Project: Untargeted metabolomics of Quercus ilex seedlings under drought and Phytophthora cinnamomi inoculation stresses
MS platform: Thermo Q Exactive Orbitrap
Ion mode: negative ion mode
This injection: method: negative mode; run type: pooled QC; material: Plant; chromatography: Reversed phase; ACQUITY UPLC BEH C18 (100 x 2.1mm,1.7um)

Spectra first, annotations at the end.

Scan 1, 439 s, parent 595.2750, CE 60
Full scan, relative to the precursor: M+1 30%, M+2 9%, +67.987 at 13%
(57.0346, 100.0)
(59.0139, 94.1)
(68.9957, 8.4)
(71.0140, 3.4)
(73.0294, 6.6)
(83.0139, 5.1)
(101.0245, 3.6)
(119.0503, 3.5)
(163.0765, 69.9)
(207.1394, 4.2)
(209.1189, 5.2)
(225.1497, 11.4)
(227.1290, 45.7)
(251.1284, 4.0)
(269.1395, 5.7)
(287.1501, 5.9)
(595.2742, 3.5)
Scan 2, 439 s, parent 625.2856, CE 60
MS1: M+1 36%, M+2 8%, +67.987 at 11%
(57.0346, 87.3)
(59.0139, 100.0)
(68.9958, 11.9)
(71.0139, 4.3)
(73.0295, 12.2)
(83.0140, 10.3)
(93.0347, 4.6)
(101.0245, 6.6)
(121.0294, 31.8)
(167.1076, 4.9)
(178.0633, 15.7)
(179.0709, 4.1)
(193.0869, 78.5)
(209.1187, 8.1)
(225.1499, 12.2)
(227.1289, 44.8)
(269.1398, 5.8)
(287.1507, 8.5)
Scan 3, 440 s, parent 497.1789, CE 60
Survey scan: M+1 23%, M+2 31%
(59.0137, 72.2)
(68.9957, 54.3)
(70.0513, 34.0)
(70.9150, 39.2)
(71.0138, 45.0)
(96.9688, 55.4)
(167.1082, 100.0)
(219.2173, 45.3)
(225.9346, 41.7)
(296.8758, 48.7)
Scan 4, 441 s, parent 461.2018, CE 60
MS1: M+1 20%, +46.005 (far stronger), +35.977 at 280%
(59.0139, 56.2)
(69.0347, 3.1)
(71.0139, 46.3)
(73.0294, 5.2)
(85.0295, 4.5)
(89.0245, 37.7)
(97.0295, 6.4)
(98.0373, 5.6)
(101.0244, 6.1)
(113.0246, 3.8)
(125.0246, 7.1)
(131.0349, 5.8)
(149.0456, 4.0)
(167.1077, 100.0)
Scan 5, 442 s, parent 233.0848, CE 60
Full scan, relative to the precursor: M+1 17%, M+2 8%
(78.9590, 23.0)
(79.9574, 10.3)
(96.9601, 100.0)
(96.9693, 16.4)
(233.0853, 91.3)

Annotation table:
1 (595.2750): Ion C30H43O12-, likely [M-H]- of C30H44O12; structure open.
Assigned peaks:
  57.0346: C3H5O-
  59.0139: C2H3O2-
  73.0294: C3H5O2-
  83.0139: C4H3O2-
  163.0765: C10H11O2-
  207.1394: C13H19O2-
  209.1189: C12H17O3-
  225.1497: C13H21O3-
  227.1290: C12H19O4-
  269.1395: C14H21O5-
  287.1501: C14H23O6-
  595.2742: C30H43O12- (precursor)
2 (625.2856): Tentative composition C31H45O13-.
Assigned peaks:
  57.0346: C3H5O-
  59.0139: C2H3O2-
  71.0139: C3H3O2-
  73.0295: C3H5O2-
  83.0140: C4H3O2-
  93.0347: C6H5O-
  101.0245: C4H5O3-
  121.0294: C7H5O2-
  167.1076: C10H15O2-
  178.0633: C10H10O3-•
  179.0709: C10H11O3-
  193.0869: C11H13O3-
  209.1187: C12H17O3-
  225.1499: C13H21O3-
  227.1289: C12H19O4-
  269.1398: C14H21O5-
  287.1507: C14H23O6-
3 (497.1789): Ion C21H34ClO11-, likely [M+Cl]- of C21H34O11; structure open. This ion alone may not settle the call.
Assigned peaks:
  59.0137: C2H3O2-
  71.0138: C3H3O2-
  96.9688: CH2ClO3-
  167.1082: C10H15O2-
4 (461.2018): Level 3: related to the [M-H]- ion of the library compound, CC(CCc1ccc(O)cc1)OC1OC(COC2OCC(O)(CO)C2O)C(O)C(O)C1O, with +H2 (+2.0157 Da). Ion C21H33O11-, neutral C21H34O11. The formula is firmer than the structure.
Assigned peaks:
  59.0139: C2H3O2-
  69.0347: C4H5O-
  71.0139: C3H3O2-
  73.0294: C3H5O2-
  85.0295: C4H5O2-
  89.0245: C3H5O3-
  97.0295: C5H5O2-
  101.0244: C4H5O3-
  113.0246: C5H5O3-
  125.0246: C6H5O3-
  131.0349: C5H7O4-
  167.1077: C10H15O2-
5 (233.0848): Ion C10H17O4S-, likely [M-H]- of C10H18O4S; structure open.
Assigned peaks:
  96.9601: HO4S- (C10H16 lost)
  233.0853: C10H17O4S- (precursor)
